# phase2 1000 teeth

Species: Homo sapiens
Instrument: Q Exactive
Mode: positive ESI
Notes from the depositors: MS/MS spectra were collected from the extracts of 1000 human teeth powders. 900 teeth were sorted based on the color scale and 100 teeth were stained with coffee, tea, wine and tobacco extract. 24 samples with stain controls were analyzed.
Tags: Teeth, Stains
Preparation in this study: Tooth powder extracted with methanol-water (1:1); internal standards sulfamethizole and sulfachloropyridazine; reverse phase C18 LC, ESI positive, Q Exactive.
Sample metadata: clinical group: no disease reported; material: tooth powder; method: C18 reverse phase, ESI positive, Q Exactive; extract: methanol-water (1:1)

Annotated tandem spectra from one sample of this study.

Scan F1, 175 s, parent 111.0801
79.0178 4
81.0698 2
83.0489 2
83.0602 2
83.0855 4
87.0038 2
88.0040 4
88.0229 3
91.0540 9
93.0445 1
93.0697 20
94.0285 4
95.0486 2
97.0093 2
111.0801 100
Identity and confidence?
Ion C7H11O+, likely [M+H]+ of C7H10O; structure open. Estimated probability 0.97.
Annotated peaks: 111.0801 = precursor; 95.0486 = C6H7O+ loss of CH4; 93.0697 = C7H9+ loss of H2O; 83.0855 = C6H11+ loss of CO; 83.0489 = C5H7O+ loss of C2H4; 81.0698 = C6H9+ loss of CH2O
Ranked candidates for C7H10O [M+H]+: 3-methyl-2-cyclohexen-1-one, CC1=CC(=O)CCC1 0.15; Norcamphor, O=C1CC2CCC1C2 0.07; 1-(cyclopenten-1-yl)ethanone, CC(=O)C1=CCCC1 0.03; something else 0.75

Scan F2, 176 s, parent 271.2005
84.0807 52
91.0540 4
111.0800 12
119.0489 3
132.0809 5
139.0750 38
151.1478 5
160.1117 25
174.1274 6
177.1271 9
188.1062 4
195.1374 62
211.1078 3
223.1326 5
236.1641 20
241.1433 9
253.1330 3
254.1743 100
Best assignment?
The ion is C14H27N2O3+. Estimated probability 0.93.
Annotated peaks: 254.1743 = C14H24NO3+ loss of NH3; 236.1641 = C14H22NO2+ loss of H2O + NH3; 195.1374 = C12H19O2+ loss of C2H8N2O; 177.1271 = C12H17O+ loss of C2H10N2O2; 174.1274 = C12H16N+ loss of C2H11NO3; 160.1117 = C11H14N+ loss of C3H13NO3; 151.1478 = C11H19+ loss of C3H8N2O3; 139.0750 = C8H11O2+ loss of C6H16N2O; 132.0809 = C9H10N+ loss of C5H17NO3; 111.0800 = C7H11O+ loss of C7H16N2O2; 91.0540 = C7H7+ loss of C7H20N2O3; 84.0807 = C5H10N+ loss of C9H17NO3

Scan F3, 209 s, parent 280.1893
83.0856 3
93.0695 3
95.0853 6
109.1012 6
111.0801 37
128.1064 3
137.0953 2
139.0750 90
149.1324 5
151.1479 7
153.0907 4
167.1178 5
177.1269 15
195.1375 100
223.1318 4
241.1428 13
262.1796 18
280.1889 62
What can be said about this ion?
The ion is C16H26NO3+. Estimated probability 1.00.
Annotated peaks: 280.1889 = precursor; 262.1796 = C16H24NO2+ loss of H2O; 223.1318 = C13H19O3+ loss of C3H7N; 195.1375 = C12H19O2+ loss of C4H7NO; 177.1269 = C12H17O+ loss of C4H9NO2; 151.1479 = C11H19+ loss of C5H7NO3; 149.1324 = C11H17+ loss of C5H9NO3; 139.0750 = C8H11O2+ loss of C8H15NO; 111.0801 = C7H11O+ loss of C9H15NO2; 109.1012 = C8H13+ loss of C8H13NO3; 95.0853 = C7H11+ loss of C9H15NO3

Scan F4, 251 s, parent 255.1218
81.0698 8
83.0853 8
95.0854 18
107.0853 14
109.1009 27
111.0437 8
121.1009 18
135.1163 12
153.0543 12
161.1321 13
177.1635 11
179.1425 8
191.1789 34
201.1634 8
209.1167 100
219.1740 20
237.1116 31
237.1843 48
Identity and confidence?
The ion is C13H19O5+. Estimated probability 1.00.
Annotated peaks: 237.1116 = C13H17O4+ loss of H2O; 209.1167 = C12H17O3+ loss of CH2O2; 153.0543 = C8H9O3+ loss of C5H10O2; 135.1163 = C10H15+ loss of C3H4O5; 121.1009 = C9H13+ loss of C4H6O5; 111.0437 = C6H7O2+ loss of C7H12O3; 109.1009 = C8H13+ loss of C5H6O5; 107.0853 = C8H11+ loss of C5H8O5; 95.0854 = C7H11+ loss of C6H8O5; 83.0853 = C6H11+ loss of C7H8O5; 81.0698 = C6H9+ loss of C7H10O5

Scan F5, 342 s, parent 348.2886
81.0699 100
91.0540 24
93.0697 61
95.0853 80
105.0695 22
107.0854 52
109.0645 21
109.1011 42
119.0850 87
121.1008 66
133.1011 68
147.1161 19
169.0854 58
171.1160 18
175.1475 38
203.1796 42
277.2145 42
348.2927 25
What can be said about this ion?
The ion is C22H38NO2+. Estimated probability 1.00.
Annotated peaks: 348.2927 = precursor; 277.2145 = C18H29O2+ loss of C4H9N; 203.1796 = C15H23+ loss of C7H15NO2; 175.1475 = C13H19+ loss of C9H19NO2; 171.1160 = C13H15+ loss of C9H23NO2; 147.1161 = C11H15+; 133.1011 = C10H13+; 121.1008 = C9H13+; 119.0850 = C9H11+; 109.1011 = C8H13+; 109.0645 = C7H9O+; 107.0854 = C8H11+; 105.0695 = C8H9+; 95.0853 = C7H11+; 93.0697 = C7H9+; 91.0540 = C7H7+; 81.0699 = C6H9+

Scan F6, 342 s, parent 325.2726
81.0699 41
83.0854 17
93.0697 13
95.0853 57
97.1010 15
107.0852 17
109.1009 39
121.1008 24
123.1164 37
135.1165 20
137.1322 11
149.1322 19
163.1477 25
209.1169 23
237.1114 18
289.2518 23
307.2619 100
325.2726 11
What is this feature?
The ion is C20H37O3+. Estimated probability 0.99.
Annotated peaks: 325.2726 = precursor; 307.2619 = C20H35O2+ loss of H2O; 289.2518 = C20H33O+ loss of 2 H2O; 163.1477 = C12H19+ loss of C8H18O3; 149.1322 = C11H17+ loss of C9H20O3; 137.1322 = C10H17+ loss of C10H20O3; 135.1165 = C10H15+ loss of C10H22O3; 123.1164 = C9H15+; 121.1008 = C9H13+; 109.1009 = C8H13+; 107.0852 = C8H11+; 97.1010 = C7H13+; 95.0853 = C7H11+; 93.0697 = C7H9+; 83.0854 = C6H11+; 81.0699 = C6H9+

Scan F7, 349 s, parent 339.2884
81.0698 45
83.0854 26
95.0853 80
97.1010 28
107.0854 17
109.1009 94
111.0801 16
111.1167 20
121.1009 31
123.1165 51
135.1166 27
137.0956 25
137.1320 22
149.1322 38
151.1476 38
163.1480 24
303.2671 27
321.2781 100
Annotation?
Level 3: related to FA 20:2, with +CH2O (+30.0106 Da). That gives C21H38O3 ([M+H]+). Treat the relationship as a lead only.
Annotated peaks: 321.2781 = C21H37O2+ loss of H2O; 303.2671 = C21H35O+ loss of 2 H2O; 163.1480 = C12H19+ loss of C9H20O3; 151.1476 = C11H19+ loss of C10H20O3; 149.1322 = C11H17+ loss of C10H22O3; 137.1320 = C10H17+; 137.0956 = C9H13O+; 135.1166 = C10H15+; 123.1165 = C9H15+; 121.1009 = C9H13+; 111.1167 = C8H15+; 111.0801 = C7H11O+; 109.1009 = C8H13+; 107.0854 = C8H11+; 97.1010 = C7H13+; 95.0853 = C7H11+; 83.0854 = C6H11+; 81.0698 = C6H9+

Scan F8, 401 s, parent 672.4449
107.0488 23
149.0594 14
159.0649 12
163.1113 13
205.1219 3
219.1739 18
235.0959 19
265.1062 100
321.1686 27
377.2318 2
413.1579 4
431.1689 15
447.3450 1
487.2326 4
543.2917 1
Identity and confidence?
Ion C39H62NO8+, likely [M+NH4]+ of C39H58O8; structure open. Estimated probability 0.90.
Annotated peaks: 431.1689 = C23H27O8+; 321.1686 = C18H25O5+; 265.1062 = C14H17O5+; 235.0959 = C13H15O4+; 219.1739 = C15H23O+; 163.1113 = C11H15O+; 159.0649 = C7H11O4+; 149.0594 = C9H9O2+; 107.0488 = C7H7O+

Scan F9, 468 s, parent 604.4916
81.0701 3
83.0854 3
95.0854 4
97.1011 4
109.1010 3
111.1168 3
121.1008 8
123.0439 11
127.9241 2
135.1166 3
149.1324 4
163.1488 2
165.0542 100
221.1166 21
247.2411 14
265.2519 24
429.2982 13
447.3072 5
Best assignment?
Ion C37H66NO5+, likely [M+NH4]+ of C37H62O5; structure open. Estimated probability 0.96.
Annotated peaks: 447.3072 = C27H43O5+ loss of C10H23N; 265.2519 = C18H33O+; 247.2411 = C18H31+; 221.1166 = C13H17O3+; 165.0542 = C9H9O3+; 149.1324 = C11H17+; 123.0439 = C7H7O2+; 121.1008 = C9H13+; 97.1011 = C7H13+; 95.0854 = C7H11+
